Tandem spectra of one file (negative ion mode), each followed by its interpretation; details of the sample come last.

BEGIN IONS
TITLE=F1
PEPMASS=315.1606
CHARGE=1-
78.9590 3
107.0507 2 C7H7O-
121.0289 2 C7H5O2- loss of C12H18O2
122.0371 8 C7H6O2-•
135.0451 36 C8H7O2- loss of C11H16O2
136.0527 3
148.0529 17 C9H8O2-•
150.0322 21 C8H6O3-•
152.9961 3
153.0558 2 C8H9O3- loss of C11H14O
162.0323 4 C9H6O3-•
163.0399 17 C9H7O3- loss of C10H16O
164.0479 10 C9H8O3-•
174.0321 8 C10H6O3-•
175.0398 3 C10H7O3- loss of C9H16O
176.0477 4 C10H8O3-•
178.0269 27 C9H6O4-•
190.0273 4
192.0428 4 C10H8O4-•
218.0946 12 C13H14O3-•
223.0038 2
228.0797 2
244.1465 3
259.1706 4 C17H23O2- loss of C2O2
272.1416 3
287.1649 26 C18H23O3- loss of CO
297.1498 2 C19H21O3- loss of H2O
315.1608 100 C19H23O4- (precursor)
END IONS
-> Ion formula C19H23O4-; adduct and structure open. Collision energy 27.5.

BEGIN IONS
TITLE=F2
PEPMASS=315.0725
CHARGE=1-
108.0217 43 C6H4O2-•
109.0294 67 C6H5O2-
152.0115 52 C7H4O4-•
153.0193 80 C7H5O4- loss of C6H10O5
315.0726 100 C13H15O9- (precursor)
END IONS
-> C13H15O9-; most likely C13H16O9 as [M-H]-. No structure assigned. Collision energy 27.5.
Candidates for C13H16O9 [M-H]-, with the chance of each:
- gentisic acid 5-O-beta-glucoside, O=C(O)c1cc(OC2OC(CO)C(O)C(O)C2O)ccc1O, p=15%
- Protocatechuic acid 4-O-beta-glucoside, O=C(O)c1ccc(OC2OC(CO)C(O)C(O)C2O)c(O)c1, p=4%
- 2,3-dihydroxybenzoic acid 3-O-glucoside, O=C(O)c1cccc(OC2OC(CO)C(O)C(O)C2O)c1O, p=3%
- 2,5-dihydroxybenzoic acid 2-O-glucoside, O=C(O)c1cc(O)ccc1OC1OC(CO)C(O)C(O)C1O, p=3%
- other, p=75%

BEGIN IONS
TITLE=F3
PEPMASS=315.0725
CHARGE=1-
108.0217 77 C6H4O2-•
109.0294 33 C6H5O2-
152.0115 90 C7H4O4-•
153.0193 37 C7H5O4- loss of C6H10O5
315.0728 100 C13H15O9- (precursor)
END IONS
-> C13H15O9-; most likely C13H16O9 as [M-H]-. No structure assigned. Collision energy 27.5.
Candidates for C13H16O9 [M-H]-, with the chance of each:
- gentisic acid 5-O-beta-glucoside, O=C(O)c1cc(OC2OC(CO)C(O)C(O)C2O)ccc1O, p=15%
- Protocatechuic acid 4-O-beta-glucoside, O=C(O)c1ccc(OC2OC(CO)C(O)C(O)C2O)c(O)c1, p=4%
- 2,3-dihydroxybenzoic acid 3-O-glucoside, O=C(O)c1cccc(OC2OC(CO)C(O)C(O)C2O)c1O, p=3%
- 2,5-dihydroxybenzoic acid 2-O-glucoside, O=C(O)c1cc(O)ccc1OC1OC(CO)C(O)C(O)C1O, p=3%
- other, p=75%

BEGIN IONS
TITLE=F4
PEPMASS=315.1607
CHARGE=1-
122.0370 11 C7H6O2-•
135.0453 14 C8H7O2- loss of C11H16O2
150.0324 23 C8H6O3-•
163.0401 32 C9H7O3- loss of C10H16O
164.0478 6
176.0482 8
178.0268 18 C9H6O4-•
218.0955 19 C13H14O3-•
244.1477 7
258.1625 9
272.1412 12 C17H20O3-•
287.1654 100 C18H23O3- loss of CO
297.1498 7 C19H21O3- loss of H2O
315.1609 88 C19H23O4- (precursor)
END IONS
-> Ion formula C19H23O4-; adduct and structure open. Collision energy 27.5.

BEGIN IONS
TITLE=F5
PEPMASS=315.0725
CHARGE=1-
108.0217 80 C6H4O2-•
109.0295 40 C6H5O2-
152.0115 92 C7H4O4-•
153.0193 33 C7H5O4- loss of C6H10O5
315.0725 100 C13H15O9- (precursor)
END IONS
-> C13H15O9-; most likely C13H16O9 as [M-H]-. No structure assigned. Likely class: Organooxygen compounds. Collision energy 27.5.
Candidates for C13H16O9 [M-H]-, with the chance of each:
- gentisic acid 5-O-beta-glucoside, O=C(O)c1cc(OC2OC(CO)C(O)C(O)C2O)ccc1O, p=15%
- Protocatechuic acid 4-O-beta-glucoside, O=C(O)c1ccc(OC2OC(CO)C(O)C(O)C2O)c(O)c1, p=4%
- 2,3-dihydroxybenzoic acid 3-O-glucoside, O=C(O)c1cccc(OC2OC(CO)C(O)C(O)C2O)c1O, p=3%
- 2,5-dihydroxybenzoic acid 2-O-glucoside, O=C(O)c1cc(O)ccc1OC1OC(CO)C(O)C(O)C1O, p=3%
- other, p=75%

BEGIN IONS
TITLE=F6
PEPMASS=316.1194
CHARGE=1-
59.0138 10 C2H3O2-
85.0295 36 C4H5O2-
87.0086 18 C3H3O3-
87.0451 3 C4H7O2-
99.0453 5 C5H7O2-
115.0400 5 C5H7O3-
125.0247 5 C6H5O3- loss of C11H13NO2
143.0347 6 C6H7O4- loss of C11H11NO
165.0430 22 C8H7NO3-•
172.0768 4 C11H10NO- loss of C6H8O4
198.0927 9 C13H12NO- loss of C4H6O4
216.0742 2
216.1031 50 C13H14NO2- loss of C4H4O3
256.0977 58 C15H14NO3- loss of C2H4O2
298.1100 10 C17H16NO4- loss of H2O
316.1195 100 C17H18NO5- (precursor)
END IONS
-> Ion formula C17H18NO5-; adduct and structure open. Collision energy 27.5.

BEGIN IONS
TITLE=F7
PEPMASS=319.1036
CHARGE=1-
67.0188 4 C4H3O-
111.0087 100 C5H3O3-
END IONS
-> Ion formula C13H19O9-; adduct and structure open. Collision energy 27.5.

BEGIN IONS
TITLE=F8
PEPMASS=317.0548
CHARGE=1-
71.0137 3 C3H3O2-
78.9861 1 CH3O2S-
79.9573 1
80.9651 24 HO3S-
94.9808 5 CH3O3S-
125.0246 1 C6H5O3- loss of C3H12O7S
134.9760 3 C3H3O4S- loss of C6H14O6
148.9913 3 C4H5O4S- loss of C5H12O6
152.9863 5 C3H5O5S- loss of C6H12O5
164.9862 9 C4H5O5S- loss of C5H12O5
206.9978 2 C6H7O6S- loss of C3H10O4
225.0075 19 C6H9O7S- loss of C3H8O3
317.0549 100 C9H17O10S- (precursor)
END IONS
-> Ion formula C9H17O10S-; adduct and structure open. Collision energy 27.5.

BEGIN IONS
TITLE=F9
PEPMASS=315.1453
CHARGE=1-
179.1078 8 C11H15O2- loss of C4H8O5
197.1185 100 C11H17O3- loss of C4H6O4
241.1085 9 C12H17O5- loss of C3H6O2
315.1454 48 C15H23O7- (precursor)
END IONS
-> C15H23O7-; most likely C15H24O7 as [M-H]-. No structure assigned. Collision energy 27.5.

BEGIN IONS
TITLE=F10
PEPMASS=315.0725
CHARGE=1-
108.0217 73 C6H4O2-•
109.0295 32 C6H5O2-
152.0115 77 C7H4O4-•
153.0194 32 C7H5O4- loss of C6H10O5
315.0724 100 C13H15O9- (precursor)
END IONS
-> C13H15O9-; most likely C13H16O9 as [M-H]-. No structure assigned. Likely class: Organooxygen compounds. Collision energy 27.5.
Candidates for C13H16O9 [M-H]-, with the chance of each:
- gentisic acid 5-O-beta-glucoside, O=C(O)c1cc(OC2OC(CO)C(O)C(O)C2O)ccc1O, p=15%
- Protocatechuic acid 4-O-beta-glucoside, O=C(O)c1ccc(OC2OC(CO)C(O)C(O)C2O)c(O)c1, p=4%
- 2,3-dihydroxybenzoic acid 3-O-glucoside, O=C(O)c1cccc(OC2OC(CO)C(O)C(O)C2O)c1O, p=3%
- 2,5-dihydroxybenzoic acid 2-O-glucoside, O=C(O)c1cc(O)ccc1OC1OC(CO)C(O)C(O)C1O, p=3%
- other, p=75%

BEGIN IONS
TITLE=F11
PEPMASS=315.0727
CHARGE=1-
108.0217 86 C6H4O2-•
109.0295 36 C6H5O2-
152.0115 100 C7H4O4-•
153.0193 31 C7H5O4- loss of C6H10O5
315.0727 97 C13H15O9- (precursor)
END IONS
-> C13H15O9-; most likely C13H16O9 as [M-H]-. No structure assigned. Likely class: Organooxygen compounds. Collision energy 27.5.
Candidates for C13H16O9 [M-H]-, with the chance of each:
- gentisic acid 5-O-beta-glucoside, O=C(O)c1cc(OC2OC(CO)C(O)C(O)C2O)ccc1O, p=15%
- Protocatechuic acid 4-O-beta-glucoside, O=C(O)c1ccc(OC2OC(CO)C(O)C(O)C2O)c(O)c1, p=4%
- 2,3-dihydroxybenzoic acid 3-O-glucoside, O=C(O)c1cccc(OC2OC(CO)C(O)C(O)C2O)c1O, p=3%
- 2,5-dihydroxybenzoic acid 2-O-glucoside, O=C(O)c1cc(O)ccc1OC1OC(CO)C(O)C(O)C1O, p=3%
- other, p=75%

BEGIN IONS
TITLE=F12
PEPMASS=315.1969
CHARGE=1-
79.0554 4 C6H7-
79.9577 2
83.0502 3 C5H7O-
119.0867 17 C9H11- loss of C11H16O3
137.0971 4 C9H13O- loss of C11H14O2
147.1182 2 C11H15- loss of C9H12O3
175.0764 2 C11H11O2- loss of C9H16O
187.1495 13 C14H19- loss of C6H8O3
253.1963 48 C19H25- loss of CH2O3
271.2068 47 C19H27O- loss of CO2
315.1968 100 C20H27O3- (precursor)
END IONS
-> C20H27O3-; most likely C20H28O3 as [M-H]-. No structure assigned. Collision energy 27.5.
Candidates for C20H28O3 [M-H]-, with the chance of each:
- 5,6-epoxyretinoate, CC(C=CC12OC1(C)CCCC2(C)C)=CC=CC(C)=CC(=O)O, p=36%
- hydroxyretinoate, CC(C=CC1=C(C)C(O)CCC1(C)C)=CC=CC(C)=CC(=O)O, p=23%
- CC(C=CC=C(C)C1C=C2C(C)(C)CCCC2(C)O1)=CC(=O)O, p=18%
- 18-hydroxyretinoate, CC(C=CC1=C(CO)CCCC1(C)C)=CC=CC(C)=CC(=O)O, p=6%
- CC(C=CC1=C(C)CC(O)CC1(C)C)=CC=CC(C)=CC(=O)O, p=3%
- other, p=14%

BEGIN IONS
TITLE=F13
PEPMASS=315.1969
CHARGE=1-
109.9114 1
255.1755 1 C18H23O- loss of C2H4O2
271.2064 6 C19H27O- loss of CO2
299.7778 1
315.1972 100 C20H27O3- (precursor)
END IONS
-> Ion formula C20H27O3-; adduct and structure open. Collision energy 27.5.

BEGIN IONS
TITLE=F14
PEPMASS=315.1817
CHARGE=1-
59.0138 70 C2H3O2-
71.0138 100 C3H3O2-
73.0295 29 C3H5O2-
83.0138 11 C4H3O2-
85.0295 49 C4H5O2-
89.0244 28 C3H5O3-
95.0136 11 C5H3O2-
99.0090 12 C4H3O3-
101.0244 60 C4H5O3-
113.0246 42 C5H5O3-
136.0769 4
159.0296 7 C6H7O5- loss of C10H20O
161.0456 43 C6H9O5- loss of C10H18O
183.1393 10 C11H19O2- loss of C5H8O4
241.0992 28
271.1094 35
315.1823 12 C16H27O6- (precursor)
END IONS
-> C16H27O6-; most likely C16H28O6 as [M-H]-. No structure assigned. Likely class: Prenol lipids. Collision energy 27.5.
Candidates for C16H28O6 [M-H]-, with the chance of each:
- CC1=CCC(C(C)(C)OC2OC(CO)C(O)C(O)C2O)CC1, p=5%
- CC1(C)C2CCC1(C)C(OC1OC(CO)C(O)C(O)C1O)C2, p=4%
- Perilloside C, C=C(C)C1CCC(COC2OC(CO)C(O)C(O)C2O)CC1, p=4%
- Geranyl beta-D-glucopyranoside, CC(C)=CCCC(C)=CCOC1OC(CO)C(O)C(O)C1O, p=4%
- other, p=83%

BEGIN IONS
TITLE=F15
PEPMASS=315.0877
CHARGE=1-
108.0217 8 C6H4O2-•
109.0295 12 C6H5O2-
123.0451 12 C7H7O2- loss of C10H8O4
136.0166 3
152.0114 10 C7H4O4-•
153.0196 12 C7H5O4- loss of C10H10O2
153.0555 31 C8H9O3- loss of C9H6O3
254.0598 8 C15H10O4-•
257.0457 10 C14H9O5- loss of C3H6O
271.0621 8 C15H11O5- loss of C2H4O
282.0533 9 C16H10O5-•
283.0619 20 C16H11O5- loss of CH4O
285.0406 15 C15H9O6- loss of C2H6
299.0560 50 C16H11O6- loss of CH4
300.0642 73 C16H12O6-•
315.0878 100 C17H15O6- (precursor)
END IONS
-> C17H15O6-; most likely C17H16O6 as [M-H]-. No structure assigned. Collision energy 27.5.

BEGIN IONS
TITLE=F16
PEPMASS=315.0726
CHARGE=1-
108.0217 76 C6H4O2-•
109.0295 40 C6H5O2-
152.0116 87 C7H4O4-•
153.0194 30 C7H5O4- loss of C6H10O5
271.0527 5
315.0729 100 C13H15O9- (precursor)
END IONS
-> C13H15O9-; most likely C13H16O9 as [M-H]-. No structure assigned. Collision energy 27.5.
Candidates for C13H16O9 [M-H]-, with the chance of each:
- gentisic acid 5-O-beta-glucoside, O=C(O)c1cc(OC2OC(CO)C(O)C(O)C2O)ccc1O, p=15%
- Protocatechuic acid 4-O-beta-glucoside, O=C(O)c1ccc(OC2OC(CO)C(O)C(O)C2O)c(O)c1, p=4%
- 2,3-dihydroxybenzoic acid 3-O-glucoside, O=C(O)c1cccc(OC2OC(CO)C(O)C(O)C2O)c1O, p=3%
- 2,5-dihydroxybenzoic acid 2-O-glucoside, O=C(O)c1cc(O)ccc1OC1OC(CO)C(O)C(O)C1O, p=3%
- other, p=75%

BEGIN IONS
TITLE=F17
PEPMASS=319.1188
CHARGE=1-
85.0294 24 C4H5O2-
113.0244 8 C5H5O3-
173.0607 10 C11H9O2- loss of C6H10O4
217.0873 4 C13H13O3- loss of C4H6O3
245.0820 100 C14H13O4- loss of C3H6O2
257.0825 7 C15H13O4- loss of C2H6O2
319.1187 56 C17H19O6- (precursor)
END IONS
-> Ion formula C17H19O6-; adduct and structure open. Collision energy 27.5.

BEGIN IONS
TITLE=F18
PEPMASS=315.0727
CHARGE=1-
59.0139 13 C2H3O2-
71.0138 7 C3H3O2-
89.0245 9 C3H5O3-
101.0245 7 C4H5O3-
108.0217 77 C6H4O2-•
109.0295 33 C6H5O2-
113.0245 4 C5H5O3-
135.0452 10 C8H7O2- loss of C5H8O7
152.0116 92 C7H4O4-•
153.0194 30 C7H5O4- loss of C6H10O5
315.0735 100 C13H15O9- (precursor)
END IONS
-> C13H15O9-; most likely C13H16O9 as [M-H]-. No structure assigned. Likely class: Organooxygen compounds. Collision energy 27.5.
Candidates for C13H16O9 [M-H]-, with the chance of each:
- gentisic acid 5-O-beta-glucoside, O=C(O)c1cc(OC2OC(CO)C(O)C(O)C2O)ccc1O, p=15%
- Protocatechuic acid 4-O-beta-glucoside, O=C(O)c1ccc(OC2OC(CO)C(O)C(O)C2O)c(O)c1, p=4%
- 2,3-dihydroxybenzoic acid 3-O-glucoside, O=C(O)c1cccc(OC2OC(CO)C(O)C(O)C2O)c1O, p=3%
- 2,5-dihydroxybenzoic acid 2-O-glucoside, O=C(O)c1cc(O)ccc1OC1OC(CO)C(O)C(O)C1O, p=3%
- other, p=75%

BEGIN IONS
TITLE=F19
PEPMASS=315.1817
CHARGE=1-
99.0816 4 C6H11O-
125.0971 62 C8H13O- loss of C8H14O5
145.0869 32 C7H13O3- loss of C9H14O3
169.0868 4 C9H13O3- loss of C7H14O3
187.0976 100 C9H15O4- loss of C7H12O2
315.1806 32 C16H27O6- (precursor)
END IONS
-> C16H27O6-; most likely C16H28O6 as [M-H]-. No structure assigned. Collision energy 27.5.
Candidates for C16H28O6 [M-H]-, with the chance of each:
- O=C(O)CCCCCC1COOC2(CCCCCC2)OOC1, p=7%
- O=C(O)CCCCCCCC(=O)OCCCCCCC(=O)O (in silico), p=5%
- other, p=88%

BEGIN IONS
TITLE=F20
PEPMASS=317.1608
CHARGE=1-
99.0088 42 C4H3O3-
125.0975 8 C8H13O- loss of C7H12O6
163.1130 9 C11H15O- loss of C4H10O6
181.1234 25 C11H17O2- loss of C4H8O5
199.1339 24 C11H19O3- loss of C4H6O4
207.1030 34 C12H15O3- loss of C3H10O4
225.1133 95 C12H17O4- loss of C3H8O3
237.0768 5 C12H13O5- loss of C3H12O2
243.1237 64 C12H19O5- loss of C3H6O2
317.1609 100 C15H25O7- (precursor)
END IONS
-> Ion formula C15H25O7-; adduct and structure open. Collision energy 27.5.

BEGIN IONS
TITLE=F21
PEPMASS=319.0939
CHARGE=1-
93.0343 4 C6H5O-
119.0500 4 C8H7O-
145.0296 14 C9H5O2- loss of C6H10N2O4
152.0354 41 C7H6NO3- loss of C8H9NO3
232.0491 13 C11H8N2O4-•
247.0726 100 C12H11N2O4- loss of C3H4O2
259.0728 7 C13H11N2O4- loss of C2H4O2
319.0939 74 C15H15N2O6- (precursor)
END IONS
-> C15H15N2O6-; most likely C15H16N2O6 as [M-H]-. No structure assigned. Collision energy 27.5.

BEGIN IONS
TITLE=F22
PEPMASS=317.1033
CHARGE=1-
108.0216 35 C6H4O2-•
109.0294 5 C6H5O2-
123.0088 52
123.0452 38 C7H7O2- loss of C10H10O4
124.0165 29 C6H4O3-•
136.0166 26 C7H4O3-•
150.0329 4
162.0324 8
163.0402 9 C9H7O3- loss of C8H10O3
257.0460 10 C14H9O5- loss of C3H8O
272.0691 33 C15H12O5-•
287.0927 100 C16H15O5- loss of CH2O
317.1033 66 C17H17O6- (precursor)
END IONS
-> C17H17O6-; most likely C17H18O6 as [M-H]-. No structure assigned. Collision energy 27.5.
Candidates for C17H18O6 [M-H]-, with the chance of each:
- Erone, COc1cc(C(=O)C(CO)Oc2ccccc2OC)ccc1O, p=46%
- COc1cc(C(=O)C(CO)c2ccc(O)c(OC)c2)ccc1O, p=11%
- other, p=43%

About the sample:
Species named by the depositors: Coptis chinensis
Mass spectrometer: Q Exactive
Project: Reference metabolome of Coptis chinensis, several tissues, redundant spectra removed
